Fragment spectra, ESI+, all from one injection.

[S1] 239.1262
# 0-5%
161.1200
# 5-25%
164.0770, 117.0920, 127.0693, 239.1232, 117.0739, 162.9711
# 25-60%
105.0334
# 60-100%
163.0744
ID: Likely formula C13H18O4 ([M+H]+, ion C13H19O4+). Estimated probability 0.98. Retention time: 7.3 min.
Possible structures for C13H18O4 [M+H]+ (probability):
  1-(2-hydroxypropoxy)propan-2-yl benzoate, CC(O)COCC(C)OC(=O)c1ccccc1 0.30
  3-(3-hydroxypropoxy)propyl benzoate, O=C(OCCCOCCCO)c1ccccc1 0.12
  2-(2-hydroxypropoxy)propyl benzoate, CC(O)COC(C)COC(=O)c1ccccc1 0.06
  1-(1-hydroxypropan-2-yloxy)propan-2-yl benzoate, CC(CO)OCC(C)OC(=O)c1ccccc1 0.06
  2-(1-hydroxypropan-2-yloxy)propyl benzoate, CC(CO)OC(C)COC(=O)c1ccccc1 0.03
  something else 0.43
Assigned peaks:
  m/z 163.0744 C10H11O2+ loss of C3H8O2
  m/z 117.0920 C6H13O2+
  m/z 105.0334 C7H5O+

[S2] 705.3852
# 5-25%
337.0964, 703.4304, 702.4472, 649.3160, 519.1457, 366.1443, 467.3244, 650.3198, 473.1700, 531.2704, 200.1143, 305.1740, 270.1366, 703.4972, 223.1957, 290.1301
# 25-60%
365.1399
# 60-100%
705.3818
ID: Best formula C43H49FN4O4 as [M+H]+; not identified further. Retention time: 7.8 min.
Assigned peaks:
  m/z 705.3818 precursor
  m/z 649.3160 C39H42FN4O4+ loss of C4H8

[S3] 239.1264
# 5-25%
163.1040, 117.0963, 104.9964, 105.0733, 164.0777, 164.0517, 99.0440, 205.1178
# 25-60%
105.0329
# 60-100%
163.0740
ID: Likely formula C13H18O4 ([M+H]+, ion C13H19O4+). Estimated probability 0.96. Retention time: 7.6 min.
Possible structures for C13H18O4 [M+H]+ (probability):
  1-(2-hydroxypropoxy)propan-2-yl benzoate, CC(O)COCC(C)OC(=O)c1ccccc1 0.30
  3-(3-hydroxypropoxy)propyl benzoate, O=C(OCCCOCCCO)c1ccccc1 0.12
  2-(2-hydroxypropoxy)propyl benzoate, CC(O)COC(C)COC(=O)c1ccccc1 0.06
  1-(1-hydroxypropan-2-yloxy)propan-2-yl benzoate, CC(CO)OCC(C)OC(=O)c1ccccc1 0.06
  2-(1-hydroxypropan-2-yloxy)propyl benzoate, CC(CO)OC(C)COC(=O)c1ccccc1 0.03
  something else 0.43
Assigned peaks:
  m/z 163.0740 C10H11O2+ loss of C3H8O2
  m/z 105.0329 C7H5O+
  m/z 99.0440 C5H7O2+

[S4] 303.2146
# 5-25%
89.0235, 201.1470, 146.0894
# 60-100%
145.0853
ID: Likely formula C16H30O5 ([M+H]+, ion C16H31O5+). Class: Fatty Acyls. Estimated probability 0.99. Retention time: 6.7 min.
Possible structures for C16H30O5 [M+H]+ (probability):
  dibutyl 2-butoxybutanedioate, CCCCOC(=O)CC(OCCCC)C(=O)OCCCC 0.50
  bis(2-methylpropyl) 2-(2-methylpropoxy)butanedioate, CC(C)COC(=O)CC(OCC(C)C)C(=O)OCC(C)C 0.15
  something else 0.35
Assigned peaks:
  m/z 201.1470 C11H21O3+
  m/z 145.0853 C7H13O3+
  m/z 89.0235 C3H5O3+

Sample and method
Sample origin: Homo sapiens
Instrument: maXis
Sample metadata: treatment: decomposition of donor body outdoors; clinical group: deceased; extract: 80% methanol; material: skin swab; method: reverse phase C18, positive ESI, maXis II
Project: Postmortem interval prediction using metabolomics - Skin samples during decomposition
